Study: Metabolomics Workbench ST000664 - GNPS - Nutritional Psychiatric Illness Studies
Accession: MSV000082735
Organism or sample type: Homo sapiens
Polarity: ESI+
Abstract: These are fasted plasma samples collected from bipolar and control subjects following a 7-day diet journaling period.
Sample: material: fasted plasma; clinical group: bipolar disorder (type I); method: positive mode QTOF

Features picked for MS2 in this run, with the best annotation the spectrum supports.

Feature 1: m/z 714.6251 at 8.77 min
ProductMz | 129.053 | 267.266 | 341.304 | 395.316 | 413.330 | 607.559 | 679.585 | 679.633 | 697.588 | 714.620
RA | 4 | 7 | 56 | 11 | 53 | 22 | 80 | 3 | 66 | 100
assignment | - | - | C21H41O3+ | - | C24H45O5+ | - | C42H79O6+ | - | - | C42H84NO7+ (precursor)
Best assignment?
The ion is C42H84NO7+. Likely class: Glycerolipids. Confidence 1.00.

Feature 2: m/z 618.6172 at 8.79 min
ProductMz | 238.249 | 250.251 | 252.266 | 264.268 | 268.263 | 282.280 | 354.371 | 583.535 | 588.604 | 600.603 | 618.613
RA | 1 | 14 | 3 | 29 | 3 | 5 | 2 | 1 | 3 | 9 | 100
assignment | - | - | - | C18H34N+ | C17H34NO+ | C18H36NO+ | C23H48NO+ | - | - | - | C41H80NO2+ (precursor)
What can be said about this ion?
Fragments are those of a ceramide. Mass fits Cer 41:1;O2, C41H81NO3, as [M+H-H2O]+.

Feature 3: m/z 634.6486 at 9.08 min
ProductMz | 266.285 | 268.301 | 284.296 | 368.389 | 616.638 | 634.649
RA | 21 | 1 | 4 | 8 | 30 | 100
assignment | C18H36N+ | - | C18H38NO+ | C24H50NO+ | C42H82NO+ | C42H84NO2+ (precursor)
Annotation?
The ion is C42H84NO2+. Confidence 1.00.

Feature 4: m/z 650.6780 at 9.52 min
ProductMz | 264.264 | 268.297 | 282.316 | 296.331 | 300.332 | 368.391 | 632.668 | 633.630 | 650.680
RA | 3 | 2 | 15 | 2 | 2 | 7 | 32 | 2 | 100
assignment | - | - | C19H40N+ | C20H42N+ | - | C24H50NO+ | C43H86NO+ | - | C43H88NO2+ (precursor)
Best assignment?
Likely formula C43H87NO2 ([M+H]+, ion C43H88NO2+). Likely class: Sphingolipids. Confidence 0.94.
Structure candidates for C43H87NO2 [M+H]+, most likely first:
  CCCCCCCCCCCCCCCCCCCCCCCC(=O)NC(CC)C(O)CCCCCCCCCCCCCCC (in silico) (8%)
  CCCCCCCCCCCCCCCCCCCCCCCC(=O)NC(C)C(O)CCCCCCCCCCCCCCCC (in silico) (7%)
  none of these (85%)

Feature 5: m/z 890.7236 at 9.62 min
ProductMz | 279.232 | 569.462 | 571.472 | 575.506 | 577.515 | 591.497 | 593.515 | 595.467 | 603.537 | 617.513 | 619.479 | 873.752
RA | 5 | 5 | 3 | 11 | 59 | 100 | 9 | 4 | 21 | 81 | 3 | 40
assignment | C18H31O2+ | - | - | C37H67O4+ | - | C37H67O5+ | C37H69O5+ | - | C39H71O4+ | C39H69O5+ | - | -
What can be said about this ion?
Tentative composition C57H96NO6+.

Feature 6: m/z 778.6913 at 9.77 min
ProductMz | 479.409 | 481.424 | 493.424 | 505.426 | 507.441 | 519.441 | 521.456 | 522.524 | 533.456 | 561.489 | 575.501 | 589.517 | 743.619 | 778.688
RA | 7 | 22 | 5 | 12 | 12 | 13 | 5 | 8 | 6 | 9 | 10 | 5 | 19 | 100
assignment | C30H55O4+ | C30H57O4+ | C31H57O4+ | C32H57O4+ | C32H59O4+ | C33H59O4+ | C33H61O4+ | C34H68NO2+ | C34H61O4+ | C36H65O4+ | C37H67O4+ | C38H69O4+ | - | C48H92NO6+ (precursor)
Best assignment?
The ion is C48H92NO6+. Likely class: Glycerolipids. Confidence 1.00.

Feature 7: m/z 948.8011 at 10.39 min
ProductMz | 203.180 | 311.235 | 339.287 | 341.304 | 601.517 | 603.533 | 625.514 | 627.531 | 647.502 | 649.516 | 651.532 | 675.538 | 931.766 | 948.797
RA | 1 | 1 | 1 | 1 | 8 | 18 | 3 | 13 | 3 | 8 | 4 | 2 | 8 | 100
assignment | C15H23+ | - | C21H39O3+ | C21H41O3+ | C39H69O4+ | C39H71O4+ | - | C41H71O4+ | C43H67O4+ | C43H69O4+ | C43H71O4+ | C45H71O4+ | - | C61H106NO6+ (precursor)
What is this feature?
The ion is C61H106NO6+. Confidence 1.00.

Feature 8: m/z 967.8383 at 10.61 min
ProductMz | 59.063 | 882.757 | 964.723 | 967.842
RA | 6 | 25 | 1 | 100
assignment | - | C56H100NO6+ | - | C61H111N2O6+ (precursor)
What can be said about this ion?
The ion is C61H111N2O6+. Another ion of the same compound would help confirm this. Confidence 0.91.

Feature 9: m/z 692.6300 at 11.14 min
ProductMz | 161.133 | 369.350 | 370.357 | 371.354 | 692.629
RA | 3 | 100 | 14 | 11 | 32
assignment | - | C27H45+ | - | - | C47H82NO2+ (precursor)
Identity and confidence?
[M+NH4]+ of CE 20:3, C47H78O2 (rule-based lipid annotation).

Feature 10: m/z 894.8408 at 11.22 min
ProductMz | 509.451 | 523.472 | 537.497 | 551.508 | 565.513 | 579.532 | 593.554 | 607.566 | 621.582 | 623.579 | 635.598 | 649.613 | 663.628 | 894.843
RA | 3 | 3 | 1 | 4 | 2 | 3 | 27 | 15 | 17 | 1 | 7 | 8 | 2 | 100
assignment | - | C33H63O4+ | - | C35H67O4+ | - | C37H71O4+ | C38H73O4+ | C39H75O4+ | C40H77O4+ | - | C41H79O4+ | C42H81O4+ | C43H83O4+ | C56H112NO6+ (precursor)
Annotation?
Likely formula C56H108O6 ([M+NH4]+, ion C56H112NO6+). Likely class: Glycerolipids. Confidence 0.99.

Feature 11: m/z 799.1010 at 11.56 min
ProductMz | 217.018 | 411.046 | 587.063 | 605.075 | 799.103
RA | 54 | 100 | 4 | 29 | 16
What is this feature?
Unassigned.

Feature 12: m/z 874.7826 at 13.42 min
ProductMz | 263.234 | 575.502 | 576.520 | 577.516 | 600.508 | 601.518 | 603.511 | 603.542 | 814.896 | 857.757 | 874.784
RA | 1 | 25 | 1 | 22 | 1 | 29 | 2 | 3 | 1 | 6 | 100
assignment | - | C37H67O4+ | - | C37H69O4+ | - | C39H69O4+ | - | - | - | C55H101O6+ | C55H104NO6+ (precursor)
Annotation?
[M+NH4]+ of TG 52:3, C55H100O6 (rule-based lipid annotation).
